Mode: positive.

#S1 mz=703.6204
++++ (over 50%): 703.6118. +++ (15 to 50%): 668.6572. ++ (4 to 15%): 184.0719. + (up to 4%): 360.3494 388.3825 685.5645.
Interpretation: Unknown. Observed at 9.6 min.

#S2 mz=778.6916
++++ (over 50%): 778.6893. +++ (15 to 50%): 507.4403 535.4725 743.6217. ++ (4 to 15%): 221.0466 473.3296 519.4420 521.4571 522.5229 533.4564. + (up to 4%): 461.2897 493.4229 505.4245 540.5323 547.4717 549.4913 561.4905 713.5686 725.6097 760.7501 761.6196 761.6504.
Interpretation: The ion is C48H92NO6+. Likely class: Glycerolipids. Observed at 9.7 min.

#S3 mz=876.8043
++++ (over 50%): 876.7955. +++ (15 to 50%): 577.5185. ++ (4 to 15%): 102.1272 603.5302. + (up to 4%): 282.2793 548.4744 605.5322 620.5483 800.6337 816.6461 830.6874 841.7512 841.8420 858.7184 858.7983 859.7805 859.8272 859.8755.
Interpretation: The ion is C55H106NO6+. Likely class: Glycerolipids. Observed at 9.8 min.

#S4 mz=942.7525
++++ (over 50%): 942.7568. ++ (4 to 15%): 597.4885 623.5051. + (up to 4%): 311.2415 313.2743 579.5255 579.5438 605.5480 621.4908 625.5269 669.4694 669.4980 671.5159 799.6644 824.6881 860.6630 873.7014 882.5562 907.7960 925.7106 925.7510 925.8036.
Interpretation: Fragment formulas: 623.5051 C41H67O4+, 597.4885 C39H65O4+. The ion is C61H100NO6+. Likely class: Glycerolipids. Observed at 9.9 min.

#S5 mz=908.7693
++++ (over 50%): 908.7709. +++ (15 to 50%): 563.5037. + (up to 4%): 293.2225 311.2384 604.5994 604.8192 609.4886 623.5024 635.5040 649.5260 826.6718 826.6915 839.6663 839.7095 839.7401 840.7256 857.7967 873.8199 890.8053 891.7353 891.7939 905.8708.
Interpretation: triacylglycerol; TG 55:7; C58H98O6; [M+NH4]+. Only the total of carbons and double bonds is known. Observed at 10.2 min.

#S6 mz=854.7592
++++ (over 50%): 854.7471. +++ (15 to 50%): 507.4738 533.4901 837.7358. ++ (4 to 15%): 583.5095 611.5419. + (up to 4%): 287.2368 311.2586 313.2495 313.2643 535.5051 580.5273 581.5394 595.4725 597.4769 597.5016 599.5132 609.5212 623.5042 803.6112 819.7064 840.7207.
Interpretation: C55H100NO5+; most likely C55H96O5 as [M+NH4]+. No structure assigned. Likely class: Glycerolipids. Observed at 10.2 min.

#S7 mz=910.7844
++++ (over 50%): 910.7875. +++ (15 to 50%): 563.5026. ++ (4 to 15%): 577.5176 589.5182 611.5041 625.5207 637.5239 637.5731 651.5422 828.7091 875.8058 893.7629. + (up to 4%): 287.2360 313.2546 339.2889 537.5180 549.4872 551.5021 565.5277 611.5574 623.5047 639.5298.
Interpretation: The ion is C58H104NO6+. Likely class: Glycerolipids. Observed at 10.3 min.

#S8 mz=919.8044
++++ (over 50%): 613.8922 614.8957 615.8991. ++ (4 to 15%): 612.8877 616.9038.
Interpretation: No confident match or formula. Observed at 10.4 min.

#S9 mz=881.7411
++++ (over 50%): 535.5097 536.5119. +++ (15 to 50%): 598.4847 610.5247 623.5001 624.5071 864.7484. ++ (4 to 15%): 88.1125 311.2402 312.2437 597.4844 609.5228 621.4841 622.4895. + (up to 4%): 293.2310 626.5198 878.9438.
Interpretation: No annotation. Observed at 10.4 min.

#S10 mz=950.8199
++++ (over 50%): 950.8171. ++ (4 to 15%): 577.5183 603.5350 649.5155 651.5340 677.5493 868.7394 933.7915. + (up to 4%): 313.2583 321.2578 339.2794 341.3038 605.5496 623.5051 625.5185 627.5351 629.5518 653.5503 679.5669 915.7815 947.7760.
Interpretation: The ion is C61H108NO6+. Likely class: Glycerolipids. Observed at 10.4 min.

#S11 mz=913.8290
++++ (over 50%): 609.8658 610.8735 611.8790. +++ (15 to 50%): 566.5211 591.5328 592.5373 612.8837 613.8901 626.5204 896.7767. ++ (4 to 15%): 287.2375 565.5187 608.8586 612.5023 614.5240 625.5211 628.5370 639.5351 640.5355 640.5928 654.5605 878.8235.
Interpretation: Unassigned. Observed at 10.5 min.

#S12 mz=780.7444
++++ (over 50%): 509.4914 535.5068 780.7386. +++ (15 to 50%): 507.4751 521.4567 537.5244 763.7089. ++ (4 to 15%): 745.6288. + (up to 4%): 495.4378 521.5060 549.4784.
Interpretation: C49H98NO5+; most likely C49H94O5 as [M+NH4]+. No structure assigned. Likely class: Glycerolipids. Observed at 10.5 min.

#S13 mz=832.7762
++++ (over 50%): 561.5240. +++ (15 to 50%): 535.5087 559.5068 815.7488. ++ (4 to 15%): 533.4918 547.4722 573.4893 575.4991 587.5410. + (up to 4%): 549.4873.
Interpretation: Best ion formula, uncertain: C53H102NO5+. Observed at 10.5 min.

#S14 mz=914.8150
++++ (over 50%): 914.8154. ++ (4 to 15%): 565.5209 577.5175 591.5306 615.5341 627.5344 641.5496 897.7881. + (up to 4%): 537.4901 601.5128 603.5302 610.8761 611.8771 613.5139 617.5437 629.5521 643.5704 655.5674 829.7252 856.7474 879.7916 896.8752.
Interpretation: Level 3: TG 55:4 | C58H104O6 | [M+NH4]+. Only the total of carbons and double bonds is known. Observed at 10.6 min.

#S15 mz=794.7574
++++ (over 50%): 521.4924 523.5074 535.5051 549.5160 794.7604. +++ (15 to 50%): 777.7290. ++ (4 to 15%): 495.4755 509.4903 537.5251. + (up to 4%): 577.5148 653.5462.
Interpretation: Fragment formulas: 777.7290 C50H97O5+, 537.5251 C35H69O3+, 535.5051 C35H67O3+, 523.5074 C34H67O3+, 521.4924 C34H65O3+, 495.4755 C32H63O3+. C50H100NO5+; most likely C50H96O5 as [M+NH4]+. No structure assigned. Likely class: Glycerolipids. Observed at 10.6 min.

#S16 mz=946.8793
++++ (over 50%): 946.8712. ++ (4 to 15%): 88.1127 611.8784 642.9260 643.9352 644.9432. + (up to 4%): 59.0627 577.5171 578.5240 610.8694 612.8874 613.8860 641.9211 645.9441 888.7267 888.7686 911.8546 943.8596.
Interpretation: Not annotated. Observed at 10.6 min.

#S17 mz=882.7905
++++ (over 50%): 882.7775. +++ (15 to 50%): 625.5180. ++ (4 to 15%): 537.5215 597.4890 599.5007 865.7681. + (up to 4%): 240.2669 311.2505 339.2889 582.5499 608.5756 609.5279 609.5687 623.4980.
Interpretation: The ion is C55H105NNaO5+. Another ion of the same compound would help confirm this. Observed at 10.7 min.

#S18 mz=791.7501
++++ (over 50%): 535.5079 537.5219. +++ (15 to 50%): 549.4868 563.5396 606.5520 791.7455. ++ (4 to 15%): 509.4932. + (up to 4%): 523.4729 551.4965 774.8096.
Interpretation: C51H99O5+; most likely C51H98O5 as [M+H]+. No structure assigned. Likely class: Glycerolipids. Observed at 10.7 min.

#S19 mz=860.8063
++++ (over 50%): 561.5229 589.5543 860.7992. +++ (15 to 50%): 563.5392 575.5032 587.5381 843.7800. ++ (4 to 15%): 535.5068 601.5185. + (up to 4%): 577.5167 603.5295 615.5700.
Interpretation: Tentative: TG O-52:3 (C55H102O5, [M+NH4]+). (ether triacylglycerol). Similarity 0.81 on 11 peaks. Observed at 10.7 min.

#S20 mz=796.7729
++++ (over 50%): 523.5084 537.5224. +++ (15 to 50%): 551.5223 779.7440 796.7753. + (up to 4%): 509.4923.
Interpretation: C50H102NO5+; most likely C50H98O5 as [M+NH4]+. No structure assigned. Likely class: Glycerolipids. Observed at 10.8 min.

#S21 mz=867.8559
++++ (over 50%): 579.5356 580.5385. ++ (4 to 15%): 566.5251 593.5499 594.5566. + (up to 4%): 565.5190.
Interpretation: Unknown. Observed at 10.8 min.

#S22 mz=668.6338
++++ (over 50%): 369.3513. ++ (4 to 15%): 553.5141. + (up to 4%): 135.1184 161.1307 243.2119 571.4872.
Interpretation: CE 18:1, C45H78O2, [M+NH4]+; cholesteryl ester by its class-specific fragments. Observed at 11.0 min.

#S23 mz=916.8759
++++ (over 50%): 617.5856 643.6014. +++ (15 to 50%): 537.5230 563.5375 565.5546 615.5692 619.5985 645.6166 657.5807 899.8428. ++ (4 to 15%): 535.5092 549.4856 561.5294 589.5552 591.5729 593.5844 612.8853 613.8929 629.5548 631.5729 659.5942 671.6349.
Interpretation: C59H114NO5+; most likely C59H110O5 as [M+NH4]+. No structure assigned. Likely class: Glycerolipids. Observed at 11.2 min.

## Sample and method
Source: Mus musculus
Study design: Macrophages from wild type and RAGE knockout mice were left untreated or exposed to BSA control, palmitate plus oleate, or conditioned media from adipocytes treated with BSA or palmitate plus oleate. The study examines how fatty acids and genotype affect macrophage lipid levels, with 4 replicates per group.
Sample: treatment: adipocyte conditioned medium, BSA; material: macrophages; genotype: RAGE knockout; method: QTOF positive mode
Project: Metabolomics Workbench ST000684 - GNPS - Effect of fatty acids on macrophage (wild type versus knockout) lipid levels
